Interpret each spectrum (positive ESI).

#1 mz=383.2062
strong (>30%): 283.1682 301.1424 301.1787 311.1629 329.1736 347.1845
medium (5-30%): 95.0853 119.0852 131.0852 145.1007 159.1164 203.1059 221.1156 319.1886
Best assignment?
Ion formula C20H31O7+; adduct and structure open. Confidence 0.98. Eluted at 6.0 min.
Assigned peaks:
95.0853: C7H11+
119.0852: C9H11+
131.0852: C10H11+
203.1059: C13H15O2+
283.1682: C19H23O2+
301.1424: C18H21O4+ loss of C2H10O3
301.1787: C19H25O3+ loss of CH6O4
311.1629: C20H23O3+ loss of H8O4
319.1886: C19H27O4+ loss of CH2O2 + H2O
329.1736: C20H25O4+ loss of 3 H2O
347.1845: C20H27O5+ loss of 2 H2O

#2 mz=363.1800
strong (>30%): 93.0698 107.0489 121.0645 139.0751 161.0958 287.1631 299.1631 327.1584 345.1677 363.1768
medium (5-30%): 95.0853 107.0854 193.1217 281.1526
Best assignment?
Unassigned. Eluted at 6.2 min.

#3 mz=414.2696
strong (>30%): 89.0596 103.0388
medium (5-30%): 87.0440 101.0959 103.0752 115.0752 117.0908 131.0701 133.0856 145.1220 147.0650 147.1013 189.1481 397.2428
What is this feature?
C18H40NO9+; most likely C18H36O9 as [M+NH4]+. No structure assigned. Confidence 0.96. Eluted at 6.4 min.
Assigned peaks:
87.0440: C4H7O2+
89.0596: C4H9O2+
101.0959: C6H13O+
103.0388: C4H7O3+
103.0752: C5H11O2+
115.0752: C6H11O2+
117.0908: C6H13O2+
131.0701: C6H11O3+
145.1220: C8H17O2+
147.0650: C6H11O4+
147.1013: C7H15O3+
189.1481: C10H21O3+
397.2428: C18H37O9+ loss of NH3
Candidates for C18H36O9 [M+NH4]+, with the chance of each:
0.47 CCCCOCCOCCOCCOCCOCCOCCOCC(=O)O
0.53 something else

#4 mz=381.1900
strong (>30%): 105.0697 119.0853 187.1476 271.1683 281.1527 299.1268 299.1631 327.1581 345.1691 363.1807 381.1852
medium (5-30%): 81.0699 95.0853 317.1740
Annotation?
Ion formula C20H29O7+; adduct and structure open. Likely class: Prenol lipids. Confidence 1.00. Eluted at 5.7 min.
Assigned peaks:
81.0699: C6H9+
95.0853: C7H11+
105.0697: C8H9+
119.0853: C9H11+
187.1476: C14H19+
271.1683: C18H23O2+
281.1527: C19H21O2+
299.1268: C18H19O4+ loss of C2H10O3
299.1631: C19H23O3+ loss of CH6O4
317.1740: C19H25O4+ loss of CH2O2 + H2O
327.1581: C20H23O4+ loss of 3 H2O
345.1691: C20H25O5+ loss of 2 H2O

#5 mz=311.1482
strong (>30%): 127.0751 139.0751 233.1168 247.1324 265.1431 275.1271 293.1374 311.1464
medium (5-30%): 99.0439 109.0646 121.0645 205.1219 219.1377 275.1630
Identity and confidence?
C16H23O6+; most likely C16H22O6 as [M+H]+. No structure assigned. Confidence 0.92. Eluted at 5.7 min.
Assigned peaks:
99.0439: C5H7O2+
109.0646: C7H9O+
121.0645: C8H9O+
127.0751: C7H11O2+
139.0751: C8H11O2+
205.1219: C13H17O2+
219.1377: C14H19O2+ loss of C2H4O4
233.1168: C14H17O3+ loss of C2H6O3
247.1324: C15H19O3+ loss of CH2O2 + H2O
265.1431: C15H21O4+ loss of CH2O2
275.1271: C16H19O4+ loss of 2 H2O
293.1374: C16H21O5+ loss of H2O
311.1464: C16H23O6+ precursor

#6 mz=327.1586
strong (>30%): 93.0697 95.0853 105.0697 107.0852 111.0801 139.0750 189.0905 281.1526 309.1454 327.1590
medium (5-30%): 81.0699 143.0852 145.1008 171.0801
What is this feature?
Ion formula C20H23O4+; adduct and structure open. Confidence 0.99. Eluted at 6.6 min.
Assigned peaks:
81.0699: C6H9+
93.0697: C7H9+
95.0853: C7H11+
105.0697: C8H9+
107.0852: C8H11+
111.0801: C7H11O+
139.0750: C8H11O2+
143.0852: C11H11+
171.0801: C12H11O+
189.0905: C12H13O2+
281.1526: C19H21O2+ loss of CH2O2
327.1590: C20H23O4+ precursor

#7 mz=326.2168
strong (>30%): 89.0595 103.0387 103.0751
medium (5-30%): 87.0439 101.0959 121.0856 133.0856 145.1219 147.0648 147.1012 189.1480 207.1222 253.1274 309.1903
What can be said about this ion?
C14H32NO7+; most likely C14H28O7 as [M+NH4]+. No structure assigned. Confidence 0.99. Eluted at 6.0 min.
Assigned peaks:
87.0439: C4H7O2+
89.0595: C4H9O2+
101.0959: C6H13O+
103.0387: C4H7O3+
103.0751: C5H11O2+
145.1219: C8H17O2+
147.0648: C6H11O4+
147.1012: C7H15O3+
189.1480: C10H21O3+
207.1222: C9H19O5+
253.1274: C10H21O7+ loss of C4H11N
309.1903: C14H29O7+ loss of NH3
Candidates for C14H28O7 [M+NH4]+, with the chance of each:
0.46 2-[2-[2-[2-(2-butoxyethoxy)ethoxy]ethoxy]ethoxy]acetic acid, CCCCOCCOCCOCCOCCOCC(=O)O
0.54 something else

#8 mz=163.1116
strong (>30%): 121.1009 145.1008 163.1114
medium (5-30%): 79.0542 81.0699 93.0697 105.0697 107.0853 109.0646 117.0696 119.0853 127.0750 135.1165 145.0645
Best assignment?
Ion formula C11H15O+; adduct and structure open. Confidence 1.00. Eluted at 6.6 min.
Assigned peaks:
79.0542: C6H7+ loss of C5H8O
81.0699: C6H9+ loss of C5H6O
93.0697: C7H9+ loss of C4H6O
105.0697: C8H9+ loss of C3H6O
107.0853: C8H11+ loss of C3H4O
109.0646: C7H9O+ loss of C4H6
117.0696: C9H9+ loss of C2H6O
119.0853: C9H11+ loss of C2H4O
135.1165: C10H15+ loss of CO
163.1114: C11H15O+ precursor

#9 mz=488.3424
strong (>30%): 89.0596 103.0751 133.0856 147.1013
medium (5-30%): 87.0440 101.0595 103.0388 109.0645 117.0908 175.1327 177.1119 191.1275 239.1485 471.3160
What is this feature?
C22H50NO10+; most likely C22H46O10 as [M+NH4]+. No structure assigned. Confidence 0.95. Eluted at 5.5 min.
Assigned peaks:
87.0440: C4H7O2+
89.0596: C4H9O2+
101.0595: C5H9O2+
103.0388: C4H7O3+
103.0751: C5H11O2+
109.0645: C7H9O+
117.0908: C6H13O2+
147.1013: C7H15O3+
175.1327: C9H19O3+
177.1119: C8H17O4+
191.1275: C9H19O4+
239.1485: C10H23O6+
471.3160: C22H47O10+ loss of NH3

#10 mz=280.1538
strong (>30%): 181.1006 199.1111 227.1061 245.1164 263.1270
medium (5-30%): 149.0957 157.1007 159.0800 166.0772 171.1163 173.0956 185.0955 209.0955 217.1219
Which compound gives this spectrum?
Ion formula C15H22NO4+; adduct and structure open. Confidence 1.00. Eluted at 5.9 min.
Assigned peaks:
149.0957: C10H13O+
157.1007: C12H13+
159.0800: C11H11O+
166.0772: C13H10+•
171.1163: C13H15+
173.0956: C12H13O+
181.1006: C14H13+ loss of CH9NO4
185.0955: C13H13O+ loss of C2H9NO3
199.1111: C14H15O+ loss of CH7NO3
209.0955: C15H13O+ loss of H9NO3
217.1219: C14H17O2+ loss of CH5NO2
227.1061: C15H15O2+ loss of 2 H2O + NH3
245.1164: C15H17O3+ loss of H2O + NH3
263.1270: C15H19O4+ loss of NH3

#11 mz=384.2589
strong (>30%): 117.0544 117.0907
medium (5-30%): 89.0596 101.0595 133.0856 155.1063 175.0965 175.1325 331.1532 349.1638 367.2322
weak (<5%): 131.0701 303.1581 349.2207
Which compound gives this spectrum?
C17H38NO8+; most likely C17H34O8 as [M+NH4]+. No structure assigned. Likely class: Carboxylic acids and derivatives. Confidence 0.97. Eluted at 5.9 min.
Assigned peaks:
89.0596: C4H9O2+
101.0595: C5H9O2+
117.0544: C5H9O3+
117.0907: C6H13O2+
131.0701: C6H11O3+
155.1063: C9H15O2+
175.0965: C8H15O4+
175.1325: C9H19O3+
349.2207: C17H33O7+ loss of H2O + NH3
367.2322: C17H35O8+ loss of NH3

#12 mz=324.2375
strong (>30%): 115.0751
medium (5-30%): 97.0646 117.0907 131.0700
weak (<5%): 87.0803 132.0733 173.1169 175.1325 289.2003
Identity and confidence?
C15H34NO6+; most likely C15H30O6 as [M+NH4]+. No structure assigned. Confidence 0.99. Eluted at 5.5 min.
Assigned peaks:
97.0646: C6H9O+
115.0751: C6H11O2+
117.0907: C6H13O2+
131.0700: C6H11O3+
173.1169: C9H17O3+

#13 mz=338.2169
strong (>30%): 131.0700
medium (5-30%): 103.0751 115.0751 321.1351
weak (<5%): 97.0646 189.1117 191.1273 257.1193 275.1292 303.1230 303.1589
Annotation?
C15H32NO7+; most likely C15H28O7 as [M+NH4]+. No structure assigned. Confidence 0.93. Eluted at 5.7 min.
Assigned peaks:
103.0751: C5H11O2+
115.0751: C6H11O2+
131.0700: C6H11O3+

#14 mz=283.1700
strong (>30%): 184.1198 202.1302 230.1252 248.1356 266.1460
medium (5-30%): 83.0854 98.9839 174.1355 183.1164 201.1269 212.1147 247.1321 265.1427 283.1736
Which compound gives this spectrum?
Not annotated. Eluted at 5.9 min.

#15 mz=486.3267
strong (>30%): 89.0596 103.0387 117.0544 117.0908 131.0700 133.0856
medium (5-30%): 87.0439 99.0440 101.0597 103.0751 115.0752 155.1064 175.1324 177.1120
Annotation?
C22H48NO10+; most likely C22H44O10 as [M+NH4]+. No structure assigned. Confidence 0.94. Eluted at 6.7 min.
Assigned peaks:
87.0439: C4H7O2+
89.0596: C4H9O2+
99.0440: C5H7O2+
101.0597: C5H9O2+
103.0387: C4H7O3+
103.0751: C5H11O2+
115.0752: C6H11O2+
117.0544: C5H9O3+
117.0908: C6H13O2+
131.0700: C6H11O3+
155.1064: C9H15O2+
175.1324: C9H19O3+
177.1120: C8H17O4+

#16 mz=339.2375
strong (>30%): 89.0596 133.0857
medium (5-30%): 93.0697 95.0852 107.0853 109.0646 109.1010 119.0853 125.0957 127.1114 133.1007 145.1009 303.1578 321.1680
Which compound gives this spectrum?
C16H35O7+; most likely C16H34O7 as [M+H]+. No structure assigned. Confidence 0.96. Eluted at 6.1 min.
Assigned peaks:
89.0596: C4H9O2+
93.0697: C7H9+
95.0852: C7H11+
107.0853: C8H11+
109.0646: C7H9O+
109.1010: C8H13+
119.0853: C9H11+
125.0957: C8H13O+
127.1114: C8H15O+
Candidates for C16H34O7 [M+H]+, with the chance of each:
0.20 CCCCOCCOCCOCCOCCOCCOCCO
0.80 something else

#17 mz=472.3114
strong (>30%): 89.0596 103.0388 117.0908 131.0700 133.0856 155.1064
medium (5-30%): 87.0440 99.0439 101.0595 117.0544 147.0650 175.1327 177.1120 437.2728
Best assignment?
C21H46NO10+; most likely C21H42O10 as [M+NH4]+. No structure assigned. Confidence 0.97. Eluted at 6.1 min.
Assigned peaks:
87.0440: C4H7O2+
89.0596: C4H9O2+
99.0439: C5H7O2+
101.0595: C5H9O2+
103.0388: C4H7O3+
117.0544: C5H9O3+
117.0908: C6H13O2+
131.0700: C6H11O3+
147.0650: C6H11O4+
155.1064: C9H15O2+
175.1327: C9H19O3+
177.1120: C8H17O4+
437.2728: C21H41O9+ loss of H2O + NH3
Candidates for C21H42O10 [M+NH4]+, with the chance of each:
0.28 C=CCOCCOCCOCCOCCOCCOCCOCCOCCOCCO
0.06 CCCCOC(=O)CCOCCOCCOCCOCCOCCOCCOCCO
0.66 something else

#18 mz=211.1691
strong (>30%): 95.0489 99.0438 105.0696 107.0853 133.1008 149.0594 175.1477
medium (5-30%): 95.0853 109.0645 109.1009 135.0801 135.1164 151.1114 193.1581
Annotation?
C13H23O2+; most likely C13H22O2 as [M+H]+. No structure assigned. Confidence 0.90. Eluted at 5.7 min.
Assigned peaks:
95.0489: C6H7O+
95.0853: C7H11+
99.0438: C5H7O2+
105.0696: C8H9+
107.0853: C8H11+
109.0645: C7H9O+
109.1009: C8H13+
135.1164: C10H15+ loss of C3H8O2
151.1114: C10H15O+ loss of C3H8O
175.1477: C13H19+ loss of 2 H2O
193.1581: C13H21O+ loss of H2O

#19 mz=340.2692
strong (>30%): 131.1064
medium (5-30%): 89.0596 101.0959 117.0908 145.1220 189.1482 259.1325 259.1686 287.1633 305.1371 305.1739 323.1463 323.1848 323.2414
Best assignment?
C16H38NO6+; most likely C16H34O6 as [M+NH4]+. No structure assigned. Likely class: Organooxygen compounds. Confidence 0.93. Eluted at 6.7 min.
Assigned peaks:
89.0596: C4H9O2+
101.0959: C6H13O+
117.0908: C6H13O2+
131.1064: C7H15O2+
145.1220: C8H17O2+
323.2414: C16H35O6+ loss of NH3
Candidates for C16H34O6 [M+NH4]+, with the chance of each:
0.04 CCCOCCOCCOCCCOCCOCCOCC
0.04 COCC(C)OCC(C)OCC(C)OCC(C)OCC(C)O
0.03 CCCOCCOCCOCCOCCOCCOCCC
0.89 something else

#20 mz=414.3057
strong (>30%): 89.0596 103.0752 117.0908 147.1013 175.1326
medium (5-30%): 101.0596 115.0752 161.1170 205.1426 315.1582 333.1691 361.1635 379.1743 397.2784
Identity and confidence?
C19H44NO8+; most likely C19H40O8 as [M+NH4]+. No structure assigned. Likely class: Organooxygen compounds. Confidence 0.94. Eluted at 5.8 min.
Assigned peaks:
89.0596: C4H9O2+
101.0596: C5H9O2+
103.0752: C5H11O2+
115.0752: C6H11O2+
117.0908: C6H13O2+
147.1013: C7H15O3+
161.1170: C8H17O3+
175.1326: C9H19O3+
205.1426: C10H21O4+
397.2784: C19H41O8+ loss of NH3
Candidates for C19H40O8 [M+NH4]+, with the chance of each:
0.10 OCCCOCCCOCCCOCCCOCCCOCCOCCO (in silico)
0.90 something else

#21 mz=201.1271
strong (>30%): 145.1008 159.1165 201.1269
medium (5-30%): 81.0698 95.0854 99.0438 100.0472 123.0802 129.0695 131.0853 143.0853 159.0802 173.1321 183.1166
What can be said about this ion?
Ion formula C14H17O+; adduct and structure open. Confidence 1.00. Eluted at 6.0 min.
Assigned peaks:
81.0698: C6H9+
95.0854: C7H11+
123.0802: C8H11O+ loss of C6H6
129.0695: C10H9+ loss of C4H8O
131.0853: C10H11+ loss of C4H6O
143.0853: C11H11+ loss of C3H6O
159.0802: C11H11O+ loss of C3H6
173.1321: C13H17+ loss of CO
183.1166: C14H15+ loss of H2O
201.1269: C14H17O+ precursor

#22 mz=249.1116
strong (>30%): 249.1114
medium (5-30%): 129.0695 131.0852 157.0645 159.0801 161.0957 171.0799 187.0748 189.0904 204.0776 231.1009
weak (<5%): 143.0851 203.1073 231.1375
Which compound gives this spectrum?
Ion formula C14H17O4+; adduct and structure open. Confidence 1.00. Eluted at 5.4 min.
Assigned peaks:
129.0695: C10H9+
131.0852: C10H11+
143.0851: C11H11+
157.0645: C11H9O+ loss of C3H8O3
159.0801: C11H11O+ loss of C3H6O3
161.0957: C11H13O+ loss of C3H4O3
171.0799: C12H11O+ loss of C2H6O3
187.0748: C12H11O2+ loss of C2H6O2
189.0904: C12H13O2+ loss of C2H4O2
204.0776: C12H12O3+•
231.1009: C14H15O3+ loss of H2O
249.1114: C14H17O4+ precursor

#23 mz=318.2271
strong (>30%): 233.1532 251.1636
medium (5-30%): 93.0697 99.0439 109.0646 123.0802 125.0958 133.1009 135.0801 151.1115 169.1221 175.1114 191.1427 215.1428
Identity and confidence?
C16H32NO5+; most likely C16H28O5 as [M+NH4]+. No structure assigned. Confidence 0.90. Eluted at 6.3 min.
Assigned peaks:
93.0697: C7H9+
99.0439: C5H7O2+
109.0646: C7H9O+
123.0802: C8H11O+
125.0958: C8H13O+
135.0801: C9H11O+
151.1115: C10H15O+
169.1221: C10H17O2+
191.1427: C13H19O+
215.1428: C15H19O+
233.1532: C15H21O2+ loss of CH11NO3
251.1636: C15H23O3+ loss of CH9NO2

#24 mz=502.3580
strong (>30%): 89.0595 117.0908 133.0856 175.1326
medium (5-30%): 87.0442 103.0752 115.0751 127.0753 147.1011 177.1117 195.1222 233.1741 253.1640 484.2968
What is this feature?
C23H52NO10+; most likely C23H48O10 as [M+NH4]+. No structure assigned. Likely class: Organooxygen compounds. Confidence 0.98. Eluted at 6.1 min.
Assigned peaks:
87.0442: C4H7O2+
89.0595: C4H9O2+
103.0752: C5H11O2+
115.0751: C6H11O2+
117.0908: C6H13O2+
127.0753: C7H11O2+
147.1011: C7H15O3+
175.1326: C9H19O3+
177.1117: C8H17O4+
195.1222: C8H19O5+
233.1741: C12H25O4+
253.1640: C11H25O6+
Candidates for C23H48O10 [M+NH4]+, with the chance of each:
0.13 CC(CO)OCC(C)OCC(C)OCC(C)OCC(C)OCCOCCOCCOCCO (in silico)
0.87 something else

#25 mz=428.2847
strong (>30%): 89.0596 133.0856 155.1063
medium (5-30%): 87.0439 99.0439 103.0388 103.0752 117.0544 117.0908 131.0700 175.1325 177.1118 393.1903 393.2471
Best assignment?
C19H42NO9+; most likely C19H38O9 as [M+NH4]+. No structure assigned. Confidence 0.95. Eluted at 6.0 min.
Assigned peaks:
87.0439: C4H7O2+
89.0596: C4H9O2+
99.0439: C5H7O2+
103.0388: C4H7O3+
103.0752: C5H11O2+
117.0544: C5H9O3+
117.0908: C6H13O2+
131.0700: C6H11O3+
155.1063: C9H15O2+
175.1325: C9H19O3+
177.1118: C8H17O4+
393.2471: C19H37O8+ loss of H2O + NH3

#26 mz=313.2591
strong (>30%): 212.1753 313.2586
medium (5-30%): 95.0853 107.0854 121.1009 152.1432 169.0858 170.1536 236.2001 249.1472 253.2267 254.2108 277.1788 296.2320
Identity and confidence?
Formula C16H32N4O2 ([M+H]+), rings plus double bonds: 3. No structure assigned. Eluted at 6.3 min.
Assigned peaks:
95.0853: C7H11+
107.0854: C8H11+
152.1432: C10H18N+
170.1536: C10H20NO+
212.1753: C11H22N3O+
236.2001: C15H26NO+ loss of CH7N3O
253.2267: C15H29N2O+ loss of CH4N2O
254.2108: C15H28NO2+ loss of CH5N3
296.2320: C16H30N3O2+ loss of NH3
313.2586: C16H33N4O2+ precursor

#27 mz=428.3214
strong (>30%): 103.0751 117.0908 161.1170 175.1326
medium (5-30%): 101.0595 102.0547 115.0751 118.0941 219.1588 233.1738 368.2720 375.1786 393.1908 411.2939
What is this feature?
C20H46NO8+; most likely C20H42O8 as [M+NH4]+. No structure assigned. Confidence 0.98. Eluted at 6.4 min.
Assigned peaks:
101.0595: C5H9O2+
103.0751: C5H11O2+
115.0751: C6H11O2+
117.0908: C6H13O2+
161.1170: C8H17O3+
175.1326: C9H19O3+
219.1588: C11H23O4+
233.1738: C12H25O4+
411.2939: C20H43O8+ loss of NH3

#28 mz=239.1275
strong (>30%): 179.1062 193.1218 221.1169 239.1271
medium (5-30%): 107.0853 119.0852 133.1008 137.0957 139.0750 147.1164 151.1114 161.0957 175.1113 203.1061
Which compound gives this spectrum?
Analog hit: a known compound | CC(C(=O)O)=C1CCC2(C)CCC(=O)C(C)C2C1=O | [M+H]+ | delta -26.0157 | -C2H2. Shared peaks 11, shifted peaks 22. So [M+H]+ of C13H18O4. The formula is firmer than the structure. Eluted at 5.4 min.
Assigned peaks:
107.0853: C8H11+
119.0852: C9H11+
137.0957: C9H13O+
147.1164: C11H15+ loss of C2H4O4
151.1114: C10H15O+ loss of C3H4O3
161.0957: C11H13O+ loss of C2H6O3
175.1113: C12H15O+ loss of CH2O2 + H2O
179.1062: C11H15O2+ loss of C2H4O2
193.1218: C12H17O2+ loss of CH2O2
203.1061: C13H15O2+ loss of 2 H2O
221.1169: C13H17O3+ loss of H2O
239.1271: C13H19O4+ precursor

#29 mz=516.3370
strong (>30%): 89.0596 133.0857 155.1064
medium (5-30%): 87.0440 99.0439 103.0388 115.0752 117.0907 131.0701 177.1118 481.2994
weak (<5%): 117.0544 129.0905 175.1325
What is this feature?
C23H50NO11+; most likely C23H46O11 as [M+NH4]+. No structure assigned. Confidence 0.92. Eluted at 6.3 min.
Assigned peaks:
87.0440: C4H7O2+
89.0596: C4H9O2+
99.0439: C5H7O2+
103.0388: C4H7O3+
115.0752: C6H11O2+
117.0544: C5H9O3+
117.0907: C6H13O2+
129.0905: C7H13O2+
131.0701: C6H11O3+
155.1064: C9H15O2+
177.1118: C8H17O4+
481.2994: C23H45O10+ loss of H2O + NH3

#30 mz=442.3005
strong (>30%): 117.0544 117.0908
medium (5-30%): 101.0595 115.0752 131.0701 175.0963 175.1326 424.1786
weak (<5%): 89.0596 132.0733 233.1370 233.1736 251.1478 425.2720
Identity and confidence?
C20H44NO9+; most likely C20H40O9 as [M+NH4]+. No structure assigned. Confidence 0.97. Eluted at 6.6 min.
Assigned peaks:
89.0596: C4H9O2+
101.0595: C5H9O2+
115.0752: C6H11O2+
117.0544: C5H9O3+
117.0908: C6H13O2+
131.0701: C6H11O3+
175.0963: C8H15O4+
175.1326: C9H19O3+

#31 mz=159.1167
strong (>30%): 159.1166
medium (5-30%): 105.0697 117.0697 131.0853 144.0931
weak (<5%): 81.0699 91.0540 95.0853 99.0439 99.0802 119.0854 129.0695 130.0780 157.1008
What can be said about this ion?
Ion formula C12H15+; adduct and structure open. Confidence 1.00. Eluted at 5.9 min.
Assigned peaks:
81.0699: C6H9+ loss of C6H6
91.0540: C7H7+ loss of C5H8
95.0853: C7H11+ loss of C5H4
105.0697: C8H9+ loss of C4H6
117.0697: C9H9+ loss of C3H6
119.0854: C9H11+ loss of C3H4
129.0695: C10H9+ loss of C2H6
131.0853: C10H11+ loss of C2H4
144.0931: C11H12+•

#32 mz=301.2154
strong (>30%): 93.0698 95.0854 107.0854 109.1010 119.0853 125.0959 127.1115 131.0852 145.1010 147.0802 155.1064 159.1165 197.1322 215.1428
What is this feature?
Ion formula C20H29O2+; adduct and structure open. Confidence 0.99. Eluted at 6.6 min.
Assigned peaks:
93.0698: C7H9+
95.0854: C7H11+
107.0854: C8H11+
109.1010: C8H13+
119.0853: C9H11+
125.0959: C8H13O+
127.1115: C8H15O+
131.0852: C10H11+
147.0802: C10H11O+
155.1064: C9H15O2+
197.1322: C15H17+
215.1428: C15H19O+ loss of C5H10O

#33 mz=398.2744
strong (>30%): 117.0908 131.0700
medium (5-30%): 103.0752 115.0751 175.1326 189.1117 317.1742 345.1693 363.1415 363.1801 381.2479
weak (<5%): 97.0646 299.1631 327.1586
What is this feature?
C18H40NO8+; most likely C18H36O8 as [M+NH4]+. No structure assigned. Likely class: Organooxygen compounds. Confidence 0.92. Eluted at 6.2 min.
Assigned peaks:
97.0646: C6H9O+
103.0752: C5H11O2+
115.0751: C6H11O2+
117.0908: C6H13O2+
131.0700: C6H11O3+
175.1326: C9H19O3+
189.1117: C9H17O4+
381.2479: C18H37O8+ loss of NH3
Candidates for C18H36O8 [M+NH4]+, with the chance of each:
0.14 CC(O)COC(C)COC(C)COC(C)COC(C)COC(C)C(=O)O (in silico)
0.05 CC(O)COC(C)COC(C)COC(C)C(=O)OC(C)COC(C)CO
0.81 something else
